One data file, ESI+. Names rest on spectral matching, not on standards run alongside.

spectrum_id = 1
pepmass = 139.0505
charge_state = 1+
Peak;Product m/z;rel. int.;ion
1;80.946;64;
2;82.946;29;
3;93.045;25;C5H5N2+ (loss of CH2O2)
4;97.967;19;
5;121.040;100;C6H5N2O+ (loss of H2O)
6;122.041;8;
END
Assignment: Ion C6H7N2O2+, likely [M+H]+ of C6H6N2O2; structure open. RT = 100 s.
Ranked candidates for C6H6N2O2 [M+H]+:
- 42% Urocanic acid, O=C(O)C=Cc1cnc[nH]1
- 10% 2-(1H-pyrimidin-6-ylidene)acetic acid, O=C(O)C=C1C=CN=CN1
- 5% N=C1N=CC=CC1C(=O)O (in silico)
- 43% something else

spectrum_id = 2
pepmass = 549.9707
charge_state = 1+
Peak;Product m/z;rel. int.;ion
1;102.962;5;
2;136.062;100;C5H6N5+
3;136.111;6;
4;180.894;27;
5;180.931;4;
6;244.082;5;C11H10N5O2+
7;246.209;6;
8;250.091;28;
9;300.886;27;
10;378.898;15;
11;379.439;3;
12;379.970;14;
13;386.350;4;
14;427.950;3;
15;445.666;10;
16;450.297;33;
17;463.778;15;
18;470.812;14;
19;487.810;11;
20;507.961;5;C15H10BrF2KN7O4+ (loss of C2H2O)
21;513.946;34;C17H8BrF2KN7O3+ (loss of 2 H2O)
22;531.958;41;C17H10BrF2KN7O4+ (loss of H2O)
23;533.199;10;
24;533.314;5;
END
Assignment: Formula C17H12BrF2N7O5 ([M+K]+), rings plus double bonds: 14. No structure assigned. RT = 223 s

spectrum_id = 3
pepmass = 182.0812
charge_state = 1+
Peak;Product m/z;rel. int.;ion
1;67.935;13;
2;71.073;7;
3;77.038;8;
4;87.099;6;
5;91.055;72;C7H7+ (loss of C2H5NO3)
6;92.057;9;
7;95.049;33;C6H7O+ (loss of C3H5NO2)
8;97.971;8;
9;99.968;5;
10;119.049;38;C8H7O+ (loss of CH5NO2)
11;119.864;3;
12;123.044;53;C7H7O2+ (loss of C2H5NO)
13;123.092;3;
14;124.047;7;
15;136.075;100;C8H10NO+ (loss of CH2O2)
16;137.076;9;
17;147.044;7;C9H7O2+ (loss of H2O + NH3)
18;165.056;4;
END
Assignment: Level 3: C9H11NO3 | [M+H]+ | Tyrosine or isomer | NC(Cc1ccc(O)cc1)C(=O)O. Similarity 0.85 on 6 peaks. RT = 108 s

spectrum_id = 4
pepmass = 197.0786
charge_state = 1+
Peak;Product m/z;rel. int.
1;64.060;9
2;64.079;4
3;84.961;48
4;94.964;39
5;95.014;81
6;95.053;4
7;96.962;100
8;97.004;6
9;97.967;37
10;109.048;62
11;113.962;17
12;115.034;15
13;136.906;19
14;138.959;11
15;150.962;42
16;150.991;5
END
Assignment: Unknown. RT = 454 s

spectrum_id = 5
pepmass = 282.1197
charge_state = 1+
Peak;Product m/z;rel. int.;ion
1;80.946;11;
2;96.922;11;
3;106.040;17;C5H4N3+
4;150.077;100;C6H8N5+
5;151.089;6;
6;163.007;13;
7;194.091;5;
8;222.878;3;
9;247.129;6;
END
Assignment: The ion is C11H16N5O4+. RT = 89 s

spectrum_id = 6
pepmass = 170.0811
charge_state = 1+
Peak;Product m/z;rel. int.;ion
1;80.048;8;
2;81.056;7;
3;90.903;6;
4;96.079;12;
5;106.065;21;C7H8N+ (loss of CH2O2 + H2O)
6;124.076;8;C7H10NO+ (loss of CH2O2)
7;130.087;4;
8;134.060;97;C8H8NO+ (loss of 2 H2O)
9;135.060;11;
10;152.070;100;C8H10NO2+ (loss of H2O)
11;170.080;3;C8H12NO3+ (precursor)
END
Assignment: [M+H]+ of pyridoxine (C8H11NO3); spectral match. C(O)c1cnc(C)c(O)c1CO. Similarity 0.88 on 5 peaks. RT = 92 s

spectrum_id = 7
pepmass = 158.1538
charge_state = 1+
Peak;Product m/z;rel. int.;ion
1;60.080;16;C3H10N+ (loss of C6H10O)
2;60.986;9;
3;81.070;30;C6H9+ (loss of C3H11NO)
4;83.049;32;C5H7O+ (loss of C4H13N)
5;83.073;4;
6;84.053;18;
7;84.081;50;C5H10N+ (loss of C4H10O)
8;85.065;100;C5H9O+ (loss of C4H11N)
9;85.105;3;
10;98.093;31;
11;101.060;16;
12;102.058;9;
13;102.091;54;C5H12NO+ (loss of C4H8)
14;123.117;26;C9H15+ (loss of H2O + NH3)
15;123.863;4;
16;158.153;100;C9H20NO+ (precursor)
END
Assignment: Ion C9H20NO+, likely [M+H]+ of C9H19NO; structure open. RT = 92 s.
Ranked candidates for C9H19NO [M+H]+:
- 13% 2,2,6,6-Tetramethyl-4-piperidinol, CC1(C)CC(O)CC(C)(C)N1
- 87% something else

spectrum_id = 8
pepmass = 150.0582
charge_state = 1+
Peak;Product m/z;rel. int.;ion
1;61.010;100;C2H5S+ (loss of C3H7NO2)
2;65.037;9;
3;74.989;6;C2H3OS+ (loss of C3H9NO)
4;77.005;14;C2H5OS+ (loss of C3H7NO)
5;79.056;17;
6;104.053;12;C4H10NS+ (loss of CH2O2)
7;108.079;10;
8;124.077;21;
9;125.077;11;
10;134.059;41;
END
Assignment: Ion C5H12NO2S+, likely [M+H]+ of C5H11NO2S; structure open. RT = 94 s.
Ranked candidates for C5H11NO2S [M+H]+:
- 17% Methionine, CSCCC(N)C(=O)O
- 4% CN(CCS)CC(=O)O (in silico)
- 79% something else

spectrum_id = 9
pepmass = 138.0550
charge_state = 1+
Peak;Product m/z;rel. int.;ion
1;60.987;13;
2;65.039;100;C5H5+ (loss of C2H3NO2)
3;65.075;5;
4;70.940;4;
5;75.022;18;
6;77.039;76;C6H5+ (loss of CH3NO2)
7;78.040;13;
8;81.936;14;
9;92.025;22;C6H4O+•
10;94.052;18;
11;95.973;41;
12;96.057;6;
13;98.934;11;
14;121.009;6;
15;121.036;11;
16;123.064;44;
END
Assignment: The ion is C7H8NO2+. RT = 271 s

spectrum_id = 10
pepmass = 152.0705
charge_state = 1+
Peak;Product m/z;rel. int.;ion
1;67.054;44;C5H7+ (loss of C3H3NO2)
2;67.076;6;
3;77.039;80;C6H5+ (loss of C2H5NO2)
4;77.077;4;
5;94.065;4;C6H8N+ (loss of C2H2O2)
6;94.102;8;
7;106.066;26;C7H8N+ (loss of CH2O2)
8;107.072;5;
9;107.141;5;
10;124.079;14;
11;134.061;100;C8H8NO+ (loss of H2O)
12;135.063;43;
13;136.075;13;
14;137.050;19;
END
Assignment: Ion C8H10NO2+, likely [M+H]+ of C8H9NO2; structure open. RT = 95 s.
Ranked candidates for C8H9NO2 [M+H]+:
- 15% 2-Amino-3-methylbenzoic acid, Cc1cccc(C(=O)O)c1N
- 8% CC1=C(C)C(=NO)C=CC1=O
- 77% something else

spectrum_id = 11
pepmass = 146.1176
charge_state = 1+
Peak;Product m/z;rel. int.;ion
1;60.081;33;C3H10N+ (loss of C4H6O2)
2;71.074;18;
3;72.081;100;C4H10N+ (loss of C3H6O2)
4;84.045;100;C4H6NO+ (loss of C3H10O)
5;84.085;5;
6;84.097;5;
7;85.028;25;
8;87.044;51;C4H7O2+ (loss of C3H9N)
9;112.113;21;
END
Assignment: The ion is C7H16NO2+. RT = 71 s

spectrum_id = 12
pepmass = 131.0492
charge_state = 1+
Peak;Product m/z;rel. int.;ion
1;60.986;7;
2;62.934;12;
3;70.063;16;
4;71.929;30;
5;72.055;3;
6;72.935;14;
7;77.039;71;C6H5+ (loss of C3H2O)
8;77.078;3;
9;84.048;7;
10;84.957;9;
11;90.903;82;
12;100.930;14;
13;102.012;4;
14;103.054;100;C8H7+ (loss of CO)
15;104.055;4;
16;116.049;6;
END
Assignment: The ion is C9H7O+. RT = 217 s.
Ranked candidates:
- 5% Indenone, O=C1C=Cc2ccccc21 as [M+H]+
- 5% Cinnamic acid, O=C(O)C=Cc1ccccc1 as [M+H-H2O]+
- 90% something else

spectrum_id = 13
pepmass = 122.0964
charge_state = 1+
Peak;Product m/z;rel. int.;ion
1;70.064;20;
2;77.039;50;C6H5+ (loss of C2H7N)
3;77.083;2;
4;79.052;8;
5;80.050;11;C5H6N+ (loss of C3H6)
6;81.020;4;
7;81.937;12;
8;101.127;3;
9;122.097;100;C8H12N+ (precursor)
END
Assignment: Ion C8H12N+, likely [M+H]+ of C8H11N; structure open. RT = 119 s.
Ranked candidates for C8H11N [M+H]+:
- 25% 3,5-Xylidine, Cc1cc(C)cc(N)c1
- 9% 2,5-Xylidine, Cc1ccc(C)c(N)c1
- 8% 2,4-Dimethylaniline, Cc1ccc(N)c(C)c1
- 58% something else

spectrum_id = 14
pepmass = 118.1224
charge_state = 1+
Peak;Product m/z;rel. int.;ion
1;72.080;25;
2;91.095;13;
3;100.112;100;C6H14N+ (loss of H2O)
4;118.120;10;
END
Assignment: Ion C6H16NO+, likely [M+H]+ of C6H15NO; structure open. RT = 76 s.
Ranked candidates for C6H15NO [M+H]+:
- 32% N,N-Diethylethanolamine, CCN(CC)CCO
- 68% something else

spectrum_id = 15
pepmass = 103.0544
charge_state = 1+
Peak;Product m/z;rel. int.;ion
1;62.983;11;
2;68.049;13;
3;68.064;3;
4;77.039;100;C6H5+ (loss of C2H2)
5;78.044;6;
6;103.054;15;C8H7+ (precursor)
END
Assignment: The ion is C8H7+. RT = 217 s

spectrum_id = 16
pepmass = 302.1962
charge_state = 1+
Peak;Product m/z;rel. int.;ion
1;74.024;21;C2H4NO2+
2;81.070;25;C6H9+
3;86.097;8;C5H12N+
4;95.084;9;
5;101.024;28;C4H5O3+
6;101.050;4;
7;102.091;100;C5H12NO+
8;102.132;3;
9;123.116;44;C9H15+
10;132.101;14;
11;136.062;9;
12;145.047;26;
13;154.968;10;
14;175.884;12;
15;189.980;4;
16;215.861;15;
17;217.897;10;
18;226.820;10;
19;243.063;5;
20;245.857;19;
21;254.867;17;
22;272.915;5;
END
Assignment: The ion is C15H28NO5+. RT = 424 s

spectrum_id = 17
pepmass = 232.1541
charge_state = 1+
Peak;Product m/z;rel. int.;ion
1;60.081;6;C3H10N+
2;84.958;7;
3;85.029;100;C4H5O2+
4;85.078;3;
5;86.991;9;
6;125.044;9;
7;132.010;5;
8;136.059;7;
9;140.008;11;
10;140.914;6;
11;145.030;13;
12;157.987;4;
13;162.998;3;
14;170.065;7;
15;176.929;5;
16;198.929;4;
END
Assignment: The ion is C11H22NO4+. RT = 306 s

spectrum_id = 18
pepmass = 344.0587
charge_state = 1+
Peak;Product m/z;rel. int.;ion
1;152.032;24;C5H7NNaO3+
2;169.983;7;
3;170.043;61;C5H9NNaO4+
4;198.013;4;
5;198.037;10;C6H9NNaO5+
6;215.017;100;C6H8NaO7+
7;226.179;5;
8;317.189;7;
9;326.053;9;
10;332.165;6;
11;344.057;20;C11H15NNaO10+ (precursor)
END
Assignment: Ion C11H15NNaO10+, likely [M+Na]+ of C11H15NO10; structure open. RT = 108 s.
Ranked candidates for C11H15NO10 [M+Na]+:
- 16% O=C(O)CCC(NC(=O)CC(O)(CC(=O)O)C(=O)O)C(=O)O
- 5% O=C(O)CCC(NC(=O)C(O)(CC(=O)O)CC(=O)O)C(=O)O
- 5% NC(CCC(=O)OC(CC(=O)O)(CC(=O)O)C(=O)O)C(=O)O
- 4% NC(CCC(=O)O)C(=O)OC(CC(=O)O)(CC(=O)O)C(=O)O
- 70% something else

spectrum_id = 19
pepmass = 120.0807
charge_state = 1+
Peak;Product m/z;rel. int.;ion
1;65.038;6;C5H5+ (loss of C3H5N)
2;66.034;7;C4H4N+ (loss of C4H6)
3;77.039;63;C6H5+ (loss of C2H5N)
4;78.040;8;
5;81.937;18;
6;91.055;8;C7H7+ (loss of CH3N)
7;93.070;8;C7H9+ (loss of HCN)
8;94.027;3;
9;102.046;3;
10;103.054;100;C8H7+ (loss of NH3)
11;103.096;4;
12;104.058;13;
13;120.080;44;C8H10N+ (precursor)
END
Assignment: The ion is C8H10N+. Possibly formed in the source. RT = 212 s

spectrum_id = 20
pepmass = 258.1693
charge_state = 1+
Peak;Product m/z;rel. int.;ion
1;67.054;17;C5H7+
2;81.070;22;C6H9+
3;84.045;25;C4H6NO+
4;84.081;37;C5H10N+
5;85.062;10;
6;86.097;39;C5H12N+
7;95.085;38;C7H11+
8;100.989;5;
9;111.043;10;C6H7O2+
10;123.116;100;C9H15+
11;123.164;5;
12;124.120;34;
13;130.046;7;
14;132.095;6;
15;149.855;4;
16;198.928;21;
17;202.104;9;
18;258.172;26;C13H24NO4+ (precursor)
END
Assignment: The ion is C13H24NO4+. RT = 475 s

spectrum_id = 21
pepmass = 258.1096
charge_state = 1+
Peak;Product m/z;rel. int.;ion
1;80.947;35;
2;82.945;39;
3;86.097;20;C5H12N+
4;104.106;100;C5H14NO+
5;105.110;8;
6;124.999;26;C2H6O4P+
7;140.904;7;
8;164.929;4;
9;166.060;7;
10;199.033;3;
11;258.112;8;C8H21NO6P+ (precursor)
END
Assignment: The ion is C8H21NO6P+. RT = 73 s

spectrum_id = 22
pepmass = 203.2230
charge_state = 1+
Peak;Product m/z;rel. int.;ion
1;70.066;21;C4H8N+
2;72.081;17;C4H10N+
3;84.082;44;C5H10N+
4;85.083;16;
5;112.113;100;
6;113.113;8;
7;128.071;3;
8;129.138;41;C7H17N2+ (loss of C3H10N2)
9;130.139;8;
10;153.870;4;
END
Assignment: Putatively Spermine (C10H26N4, [M+H]+): NCCCNCCCCNCCCN. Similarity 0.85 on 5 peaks. RT = 46 s

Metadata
Species: Homo sapiens
Mass spectrometer: 6540 Q-TOF LC/MS
Run details: time: 16 h; material: MAIT cells (CD161+ TCR Va7.2+), intracellular extract; treatment: anti-CD3/CD28 antibodies
Project: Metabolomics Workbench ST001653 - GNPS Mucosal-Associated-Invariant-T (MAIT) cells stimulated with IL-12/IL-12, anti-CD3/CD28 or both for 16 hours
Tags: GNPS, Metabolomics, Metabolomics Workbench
